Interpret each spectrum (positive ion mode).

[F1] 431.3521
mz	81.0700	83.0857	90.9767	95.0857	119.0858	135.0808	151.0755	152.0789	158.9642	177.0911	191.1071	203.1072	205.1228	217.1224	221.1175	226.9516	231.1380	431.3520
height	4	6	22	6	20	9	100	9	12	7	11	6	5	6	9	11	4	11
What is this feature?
Composition C28H47O3+; not identified further. Class: Prenol lipids. Confidence 0.97. Eluted at 371 s.
Fragment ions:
- 81.0700 C6H9+
- 83.0857 C6H11+
- 95.0857 C7H11+
- 119.0858 C9H11+
- 135.0808 C9H11O+
- 151.0755 C9H11O2+
- 177.0911 C11H13O2+
- 191.1071 C12H15O2+
- 203.1072 C13H15O2+
- 205.1228 C13H17O2+
- 217.1224 C14H17O2+
- 221.1175 C13H17O3+
- 231.1380 C15H19O2+
- 431.3520 C28H47O3+ precursor

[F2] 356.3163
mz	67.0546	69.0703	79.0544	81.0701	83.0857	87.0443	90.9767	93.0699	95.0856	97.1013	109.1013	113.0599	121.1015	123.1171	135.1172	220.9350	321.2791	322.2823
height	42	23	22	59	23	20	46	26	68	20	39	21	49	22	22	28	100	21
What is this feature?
Likely formula C21H38O3 ([M+NH4]+, ion C21H42NO3+). Confidence 0.94. Eluted at 376 s.
Structure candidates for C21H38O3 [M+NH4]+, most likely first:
- 0.10 1,2-dihydroxyhenicosa-12,15-dien-4-one, CCCCCC=CCC=CCCCCCCCC(=O)CC(O)CO
- 0.04 18-oxononadec-11-en-7-yl acetate, CCCCCCC(CCCC=CCCCCCC(C)=O)OC(C)=O
- 0.86 none of these
Fragment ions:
- 67.0546 C5H7+
- 69.0703 C5H9+
- 79.0544 C6H7+
- 81.0701 C6H9+
- 83.0857 C6H11+
- 87.0443 C4H7O2+
- 93.0699 C7H9+
- 95.0856 C7H11+
- 97.1013 C7H13+
- 109.1013 C8H13+
- 113.0599 C6H9O2+
- 121.1015 C9H13+
- 123.1171 C9H15+
- 135.1172 C10H15+
- 321.2791 C21H37O2+ (loss of H2O + NH3)

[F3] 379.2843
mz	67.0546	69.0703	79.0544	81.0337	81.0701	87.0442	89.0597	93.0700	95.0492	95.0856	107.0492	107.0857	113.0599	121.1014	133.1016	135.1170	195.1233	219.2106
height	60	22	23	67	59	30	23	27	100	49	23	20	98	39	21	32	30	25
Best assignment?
Best ion formula, uncertain: C23H39O4+. Confidence 0.51. Eluted at 393 s.
Fragment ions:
- 67.0546 C5H7+
- 69.0703 C5H9+
- 79.0544 C6H7+
- 81.0337 C5H5O+
- 81.0701 C6H9+
- 87.0442 C4H7O2+
- 93.0700 C7H9+
- 95.0492 C6H7O+
- 95.0856 C7H11+
- 107.0492 C7H7O+
- 107.0857 C8H11+
- 113.0599 C6H9O2+
- 121.1014 C9H13+
- 133.1016 C10H13+
- 135.1170 C10H15+
- 219.2106 C16H27+ (loss of C7H12O4)

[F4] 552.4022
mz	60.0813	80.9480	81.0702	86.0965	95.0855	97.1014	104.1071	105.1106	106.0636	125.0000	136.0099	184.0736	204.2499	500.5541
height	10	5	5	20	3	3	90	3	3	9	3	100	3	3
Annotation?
[M+H]+ of LPC 20:0, C28H58NO7P (rule-based lipid annotation). Eluted at 397 s.
Fragment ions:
- 60.0813 C3H10N+
- 81.0702 C6H9+
- 86.0965 C5H12N+
- 104.1071 C5H14NO+
- 125.0000 C2H6O4P+
- 184.0736 C5H15NO4P+

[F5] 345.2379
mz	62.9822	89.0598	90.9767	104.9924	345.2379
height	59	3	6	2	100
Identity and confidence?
Not annotated. Eluted at 402 s.

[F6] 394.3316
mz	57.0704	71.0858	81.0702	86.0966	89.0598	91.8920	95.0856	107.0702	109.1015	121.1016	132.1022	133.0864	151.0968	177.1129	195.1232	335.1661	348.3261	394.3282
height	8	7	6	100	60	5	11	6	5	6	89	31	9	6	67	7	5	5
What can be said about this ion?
Likely formula C24H43NO3 ([M+H]+, ion C24H44NO3+). Class: Carboxylic acids and derivatives. Confidence 0.97. Eluted at 402 s.
Fragment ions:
- 57.0704 C4H9+
- 71.0858 C5H11+
- 81.0702 C6H9+
- 86.0966 C5H12N+
- 95.0856 C7H11+
- 107.0702 C4H11O3+
- 109.1015 C8H13+
- 121.1016 C9H13+
- 132.1022 C6H14NO2+
- 348.3261 C23H42NO+ (loss of CH2O2)
- 394.3282 C24H44NO3+ precursor

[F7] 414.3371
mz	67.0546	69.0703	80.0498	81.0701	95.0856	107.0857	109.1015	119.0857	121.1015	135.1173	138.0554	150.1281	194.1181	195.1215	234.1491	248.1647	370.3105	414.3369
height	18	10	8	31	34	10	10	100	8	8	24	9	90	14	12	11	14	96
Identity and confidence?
Composition C27H44NO2+; not identified further. Confidence 0.98. Eluted at 403 s.
Fragment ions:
- 67.0546 C5H7+
- 69.0703 C5H9+
- 80.0498 C5H6N+
- 81.0701 C6H9+
- 95.0856 C7H11+
- 107.0857 C8H11+
- 109.1015 C8H13+
- 119.0857 C9H11+
- 121.1015 C9H13+
- 135.1173 C10H15+
- 138.0554 C7H8NO2+
- 150.1281 C10H16N+
- 194.1181 C11H16NO2+
- 234.1491 C14H20NO2+ (loss of C13H24)
- 248.1647 C15H22NO2+ (loss of C12H22)
- 370.3105 C25H40NO+ (loss of C2H4O)
- 414.3369 C27H44NO2+ precursor

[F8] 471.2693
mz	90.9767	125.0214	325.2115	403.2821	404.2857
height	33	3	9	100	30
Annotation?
Unassigned. Eluted at 404 s.

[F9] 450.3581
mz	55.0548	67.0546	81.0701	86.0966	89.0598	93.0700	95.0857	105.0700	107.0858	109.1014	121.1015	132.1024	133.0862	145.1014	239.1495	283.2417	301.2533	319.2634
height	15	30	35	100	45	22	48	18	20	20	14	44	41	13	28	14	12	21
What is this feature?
Composition C27H48NO4+; not identified further. Confidence 0.99. Eluted at 406 s.
Fragment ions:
- 55.0548 C4H7+
- 67.0546 C5H7+
- 81.0701 C6H9+
- 86.0966 C5H12N+
- 93.0700 C7H9+
- 95.0857 C7H11+
- 105.0700 C8H9+
- 107.0858 C8H11+
- 109.1014 C8H13+
- 121.1015 C9H13+
- 132.1024 C6H14NO2+
- 145.1014 C11H13+
- 301.2533 C21H33O+ (loss of C6H15NO3)
- 319.2634 C21H35O2+ (loss of C6H13NO2)

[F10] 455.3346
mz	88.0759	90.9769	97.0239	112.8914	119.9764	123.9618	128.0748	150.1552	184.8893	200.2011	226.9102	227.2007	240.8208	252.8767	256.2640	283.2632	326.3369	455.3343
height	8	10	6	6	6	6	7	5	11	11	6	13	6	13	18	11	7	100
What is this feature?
No annotation. Eluted at 412 s.

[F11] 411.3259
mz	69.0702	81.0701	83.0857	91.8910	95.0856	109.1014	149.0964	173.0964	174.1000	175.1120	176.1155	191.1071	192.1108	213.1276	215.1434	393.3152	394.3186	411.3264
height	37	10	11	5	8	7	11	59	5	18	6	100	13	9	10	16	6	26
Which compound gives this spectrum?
Likely formula C28H42O2 ([M+H]+, ion C28H43O2+). Class: Steroids and steroid derivatives. Confidence 0.81. Eluted at 423 s.
Structure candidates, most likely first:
- 0.12 C=C(CCC(C)C1CCC2C3=C(CCC21C)C1(C)CCC(O)CC1=CC3=O)C(C)C as [M+H]+ (in silico)
- 0.03 Ergosterol peroxide, CC(C)C(C)C=CC(C)C1CCC2C1(C)CCC1C23C=CC2(CC(O)CCC12C)OO3 as [M+H-H2O]+
- 0.85 none of these
Fragment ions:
- 69.0702 C5H9+
- 81.0701 C6H9+
- 83.0857 C6H11+
- 95.0856 C7H11+
- 109.1014 C8H13+
- 149.0964 C10H13O+
- 173.0964 C12H13O+
- 175.1120 C12H15O+
- 191.1071 C12H15O2+
- 213.1276 C15H17O+ (loss of C13H26O)
- 215.1434 C15H19O+ (loss of C13H24O)
- 393.3152 C28H41O+ (loss of H2O)
- 411.3264 C28H43O2+ precursor

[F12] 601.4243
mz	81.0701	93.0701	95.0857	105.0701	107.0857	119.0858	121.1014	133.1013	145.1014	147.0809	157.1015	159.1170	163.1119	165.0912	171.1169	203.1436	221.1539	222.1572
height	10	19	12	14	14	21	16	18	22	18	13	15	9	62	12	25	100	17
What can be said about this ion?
Composition C40H57O4+; not identified further. Class: Prenol lipids. Confidence 1.00. Eluted at 424 s.
Fragment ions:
- 81.0701 C6H9+
- 93.0701 C7H9+
- 95.0857 C7H11+
- 105.0701 C8H9+
- 107.0857 C8H11+
- 119.0858 C9H11+
- 121.1014 C9H13+
- 133.1013 C10H13+
- 145.1014 C11H13+
- 147.0809 C10H11O+
- 157.1015 C12H13+
- 159.1170 C12H15+
- 163.1119 C11H15O+
- 165.0912 C10H13O2+
- 171.1169 C13H15+
- 203.1436 C14H19O+
- 221.1539 C14H21O2+

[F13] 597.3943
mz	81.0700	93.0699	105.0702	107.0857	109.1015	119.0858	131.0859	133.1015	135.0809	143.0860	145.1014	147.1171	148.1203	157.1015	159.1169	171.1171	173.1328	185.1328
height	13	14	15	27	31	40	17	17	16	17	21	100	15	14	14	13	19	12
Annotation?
Composition C40H53O4+; not identified further. Confidence 1.00. Eluted at 428 s.
Fragment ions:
- 81.0700 C6H9+
- 93.0699 C7H9+
- 105.0702 C8H9+
- 107.0857 C8H11+
- 109.1015 C8H13+
- 119.0858 C9H11+
- 131.0859 C10H11+
- 133.1015 C10H13+
- 135.0809 C9H11O+
- 143.0860 C11H11+
- 145.1014 C11H13+
- 147.1171 C11H15+
- 157.1015 C12H13+
- 159.1169 C12H15+
- 171.1171 C13H15+
- 173.1328 C13H17+
- 185.1328 C14H17+

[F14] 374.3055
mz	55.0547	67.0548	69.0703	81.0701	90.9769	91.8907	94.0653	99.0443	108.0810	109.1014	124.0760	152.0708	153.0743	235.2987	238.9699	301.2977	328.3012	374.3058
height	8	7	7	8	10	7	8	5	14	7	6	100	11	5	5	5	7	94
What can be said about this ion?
Composition C24H40NO2+; not identified further. Confidence 0.98. Eluted at 431 s.
Fragment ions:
- 55.0547 C4H7+
- 67.0548 C5H7+
- 69.0703 C5H9+
- 81.0701 C6H9+
- 94.0653 C6H8N+
- 99.0443 C5H7O2+
- 108.0810 C7H10N+
- 109.1014 C8H13+
- 124.0760 C7H10NO+
- 152.0708 C8H10NO2+
- 328.3012 C23H38N+ (loss of CH2O2)
- 374.3058 C24H40NO2+ precursor

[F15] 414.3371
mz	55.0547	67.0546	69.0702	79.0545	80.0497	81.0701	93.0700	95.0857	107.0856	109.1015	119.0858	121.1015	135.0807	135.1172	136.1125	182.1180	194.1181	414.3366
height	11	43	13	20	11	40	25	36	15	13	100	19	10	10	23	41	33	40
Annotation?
Composition C27H44NO2+; not identified further. Confidence 0.98. Eluted at 446 s.
Fragment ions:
- 55.0547 C4H7+
- 67.0546 C5H7+
- 69.0702 C5H9+
- 79.0545 C6H7+
- 80.0497 C5H6N+
- 81.0701 C6H9+
- 93.0700 C7H9+
- 95.0857 C7H11+
- 107.0856 C8H11+
- 109.1015 C8H13+
- 119.0858 C9H11+
- 121.1015 C9H13+
- 135.0807 C9H11O+
- 135.1172 C10H15+
- 136.1125 C9H14N+
- 182.1180 C10H16NO2+
- 194.1181 C11H16NO2+
- 414.3366 C27H44NO2+ precursor

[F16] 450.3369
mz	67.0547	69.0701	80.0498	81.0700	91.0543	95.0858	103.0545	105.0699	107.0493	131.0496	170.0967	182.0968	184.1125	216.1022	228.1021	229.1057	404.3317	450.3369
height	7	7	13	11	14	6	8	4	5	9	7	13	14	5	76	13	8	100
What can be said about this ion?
Composition C30H44NO2+; not identified further. Confidence 0.93. Eluted at 447 s.
Fragment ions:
- 67.0547 C5H7+
- 69.0701 C5H9+
- 80.0498 C5H6N+
- 81.0700 C6H9+
- 91.0543 C7H7+
- 95.0858 C7H11+
- 103.0545 C8H7+
- 105.0699 C8H9+
- 107.0493 C7H7O+
- 131.0496 C9H7O+
- 170.0967 C12H12N+
- 182.0968 C13H12N+
- 184.1125 C13H14N+
- 216.1022 C13H14NO2+
- 228.1021 C14H14NO2+
- 404.3317 C29H42N+ (loss of CH2O2)
- 450.3369 C30H44NO2+ precursor

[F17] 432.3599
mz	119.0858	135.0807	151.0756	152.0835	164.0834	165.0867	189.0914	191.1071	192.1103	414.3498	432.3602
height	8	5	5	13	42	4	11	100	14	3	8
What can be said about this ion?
No confident match or formula. Eluted at 456 s.

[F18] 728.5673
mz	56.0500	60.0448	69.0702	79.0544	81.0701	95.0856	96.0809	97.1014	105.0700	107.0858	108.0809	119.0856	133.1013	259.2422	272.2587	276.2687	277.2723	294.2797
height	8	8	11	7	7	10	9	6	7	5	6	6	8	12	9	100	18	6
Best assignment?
Lipid HexCer 35:2;O3 (C41H77NO9, [M+H]+); chains and positions are not fixed. Confidence 0.94. Eluted at 477 s.
Fragment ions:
- 56.0500 C3H6N+
- 60.0448 C2H6NO+
- 69.0702 C5H9+
- 79.0544 C6H7+
- 81.0701 C6H9+
- 95.0856 C7H11+
- 96.0809 C6H10N+
- 97.1014 C7H13+
- 105.0700 C8H9+
- 107.0858 C8H11+
- 108.0809 C7H10N+
- 119.0856 C9H11+
- 133.1013 C10H13+
- 259.2422 C19H31+
- 272.2587 C16H34NO2+
- 276.2687 C19H34N+
- 294.2797 C19H36NO+

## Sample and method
Organism or sample type: Homo sapiens
Acquired on: Q Exactive
Study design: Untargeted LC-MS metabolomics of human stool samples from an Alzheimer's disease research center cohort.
Material: stool
Study: U19 Stanford ADRC Samples
Tags: metabolomics, stool samples
